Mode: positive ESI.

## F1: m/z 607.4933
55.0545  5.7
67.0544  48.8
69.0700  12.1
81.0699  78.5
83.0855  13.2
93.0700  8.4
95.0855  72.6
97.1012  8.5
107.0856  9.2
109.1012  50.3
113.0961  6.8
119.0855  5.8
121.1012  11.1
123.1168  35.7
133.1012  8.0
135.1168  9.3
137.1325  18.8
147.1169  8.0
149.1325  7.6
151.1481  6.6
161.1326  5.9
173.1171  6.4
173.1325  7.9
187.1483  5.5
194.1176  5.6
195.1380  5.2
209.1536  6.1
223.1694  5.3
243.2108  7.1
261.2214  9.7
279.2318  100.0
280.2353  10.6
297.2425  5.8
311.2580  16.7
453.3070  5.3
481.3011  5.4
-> Best ion formula, uncertain: C37H67O6+. Elutes at 9.4 min.
Assigned peaks: m/z 55.0545 C4H7+; m/z 67.0544 C5H7+; m/z 69.0700 C5H9+; m/z 81.0699 C6H9+; m/z 83.0855 C6H11+; m/z 93.0700 C7H9+; m/z 95.0855 C7H11+; m/z 97.1012 C7H13+; m/z 107.0856 C8H11+; m/z 109.1012 C8H13+; m/z 113.0961 C7H13O+; m/z 119.0855 C9H11+; m/z 123.1168 C9H15+; m/z 133.1012 C10H13+; m/z 135.1168 C10H15+; m/z 137.1325 C10H17+; m/z 147.1169 C11H15+; m/z 149.1325 C11H17+; m/z 151.1481 C11H19+; m/z 161.1326 C12H17+; m/z 173.1171 C9H17O3+; m/z 173.1325 C13H17+; m/z 187.1483 C14H19+; m/z 195.1380 C12H19O2+; m/z 209.1536 C13H21O2+; m/z 223.1694 C14H23O2+; m/z 243.2108 C18H27+; m/z 261.2214 C18H29O+; m/z 279.2318 C18H31O2+; m/z 297.2425 C18H33O3+; m/z 311.2580 C19H35O3+

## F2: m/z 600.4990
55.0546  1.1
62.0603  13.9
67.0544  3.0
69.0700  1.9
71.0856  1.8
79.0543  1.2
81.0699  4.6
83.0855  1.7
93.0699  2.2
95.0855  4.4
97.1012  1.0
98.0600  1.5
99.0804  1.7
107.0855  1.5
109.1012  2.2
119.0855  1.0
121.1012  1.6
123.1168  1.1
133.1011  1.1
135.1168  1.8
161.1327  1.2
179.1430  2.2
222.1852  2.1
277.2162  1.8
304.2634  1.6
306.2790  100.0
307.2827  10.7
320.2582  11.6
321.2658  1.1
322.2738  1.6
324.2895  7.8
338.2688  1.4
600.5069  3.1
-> Best ion formula, uncertain: C38H66NO4+. Another ion of the same compound would help confirm this. Elutes at 9.7 min.
Assigned peaks: m/z 62.0603 C2H8NO+; m/z 81.0699 C6H9+; m/z 95.0855 C7H11+; m/z 306.2790 C20H36NO+; m/z 320.2582 C20H34NO2+; m/z 324.2895 C20H38NO2+

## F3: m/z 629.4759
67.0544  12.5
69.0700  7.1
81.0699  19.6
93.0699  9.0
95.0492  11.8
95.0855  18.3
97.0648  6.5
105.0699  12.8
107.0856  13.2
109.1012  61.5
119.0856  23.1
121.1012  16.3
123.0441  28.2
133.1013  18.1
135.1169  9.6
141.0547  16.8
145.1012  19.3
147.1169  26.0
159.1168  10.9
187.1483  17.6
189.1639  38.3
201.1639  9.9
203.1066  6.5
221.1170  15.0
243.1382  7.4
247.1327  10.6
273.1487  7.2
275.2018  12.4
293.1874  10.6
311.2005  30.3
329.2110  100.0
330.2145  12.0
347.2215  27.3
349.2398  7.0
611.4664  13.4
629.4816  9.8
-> Likely formula C39H64O6 ([M+H]+, ion C39H65O6+). Elutes at 9.8 min.
Assigned peaks: m/z 67.0544 C5H7+; m/z 69.0700 C5H9+; m/z 81.0699 C6H9+; m/z 93.0699 C7H9+; m/z 95.0492 C6H7O+; m/z 95.0855 C7H11+; m/z 97.0648 C6H9O+; m/z 105.0699 C8H9+; m/z 107.0856 C8H11+; m/z 109.1012 C8H13+; m/z 119.0856 C9H11+; m/z 123.0441 C7H7O2+; m/z 133.1013 C10H13+; m/z 135.1169 C10H15+; m/z 141.0547 C7H9O3+; m/z 145.1012 C11H13+; m/z 147.1169 C11H15+; m/z 159.1168 C12H15+; m/z 187.1483 C14H19+; m/z 189.1639 C14H21+; m/z 201.1639 C15H21+; m/z 203.1066 C13H15O2+; m/z 221.1170 C13H17O3+; m/z 243.1382 C16H19O2+; m/z 247.1327 C15H19O3+; m/z 273.1487 C17H21O3+; m/z 311.2005 C21H27O2+; m/z 329.2110 C21H29O3+; m/z 347.2215 C21H31O4+; m/z 611.4664 C39H63O5+ loss of H2O; m/z 629.4816 C39H65O6+ (precursor)

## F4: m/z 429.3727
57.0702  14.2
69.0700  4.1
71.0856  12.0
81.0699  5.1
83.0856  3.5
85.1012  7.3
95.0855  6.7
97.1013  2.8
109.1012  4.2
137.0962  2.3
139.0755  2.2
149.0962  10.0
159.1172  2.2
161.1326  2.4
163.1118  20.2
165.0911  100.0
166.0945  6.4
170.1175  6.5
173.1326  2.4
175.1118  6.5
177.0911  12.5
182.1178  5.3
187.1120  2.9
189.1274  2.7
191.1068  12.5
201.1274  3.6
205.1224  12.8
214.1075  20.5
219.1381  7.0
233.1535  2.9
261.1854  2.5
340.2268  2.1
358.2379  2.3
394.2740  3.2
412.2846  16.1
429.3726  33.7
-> Composition C29H49O2+; not identified further. Class: Prenol lipids. Elutes at 10.1 min.
Assigned peaks: m/z 57.0702 C4H9+; m/z 69.0700 C5H9+; m/z 71.0856 C5H11+; m/z 81.0699 C6H9+; m/z 85.1012 C6H13+; m/z 95.0855 C7H11+; m/z 109.1012 C8H13+; m/z 149.0962 C10H13O+; m/z 163.1118 C11H15O+; m/z 165.0911 C10H13O2+; m/z 175.1118 C12H15O+; m/z 177.0911 C11H13O2+; m/z 191.1068 C12H15O2+; m/z 205.1224 C13H17O2+; m/z 219.1381 C14H19O2+; m/z 429.3726 C29H49O2+ (precursor)

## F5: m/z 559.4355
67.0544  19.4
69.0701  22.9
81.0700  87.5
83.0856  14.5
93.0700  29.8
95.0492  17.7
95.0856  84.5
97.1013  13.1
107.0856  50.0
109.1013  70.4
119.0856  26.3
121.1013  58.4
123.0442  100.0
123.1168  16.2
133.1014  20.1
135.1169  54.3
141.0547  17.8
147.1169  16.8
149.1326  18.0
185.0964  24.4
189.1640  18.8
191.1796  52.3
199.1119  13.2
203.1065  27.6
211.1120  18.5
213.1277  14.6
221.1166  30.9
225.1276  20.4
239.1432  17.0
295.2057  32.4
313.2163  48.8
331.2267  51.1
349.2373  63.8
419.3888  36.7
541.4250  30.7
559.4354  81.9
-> Composition C35H59O5+; not identified further. Elutes at 10.2 min.
Assigned peaks: m/z 67.0544 C5H7+; m/z 69.0701 C5H9+; m/z 81.0700 C6H9+; m/z 83.0856 C6H11+; m/z 93.0700 C7H9+; m/z 95.0492 C6H7O+; m/z 95.0856 C7H11+; m/z 97.1013 C7H13+; m/z 107.0856 C8H11+; m/z 109.1013 C8H13+; m/z 119.0856 C9H11+; m/z 123.0442 C7H7O2+; m/z 123.1168 C9H15+; m/z 133.1014 C10H13+; m/z 135.1169 C10H15+; m/z 141.0547 C7H9O3+; m/z 147.1169 C11H15+; m/z 149.1326 C11H17+; m/z 185.0964 C13H13O+; m/z 189.1640 C14H21+; m/z 191.1796 C14H23+; m/z 199.1119 C14H15O+; m/z 203.1065 C13H15O2+; m/z 211.1120 C15H15O+; m/z 213.1277 C15H17O+; m/z 221.1166 C13H17O3+; m/z 225.1276 C16H17O+; m/z 239.1432 C17H19O+; m/z 295.2057 C21H27O+; m/z 313.2163 C21H29O2+; m/z 331.2267 C21H31O3+; m/z 349.2373 C21H33O4+; m/z 419.3888 C28H51O2+; m/z 541.4250 C35H57O4+ loss of H2O; m/z 559.4354 C35H59O5+ (precursor)

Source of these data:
Organism or sample type: Alternaria
Instrument: Q Exactive
Study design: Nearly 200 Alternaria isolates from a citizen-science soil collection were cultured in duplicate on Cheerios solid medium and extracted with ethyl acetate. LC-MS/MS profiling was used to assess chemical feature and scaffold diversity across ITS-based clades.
Extract: ethyl acetate
Material: fungal culture extract
Method: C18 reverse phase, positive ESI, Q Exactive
Time: 3 weeks
Title: Chemical and Genetic Fungal Diversity
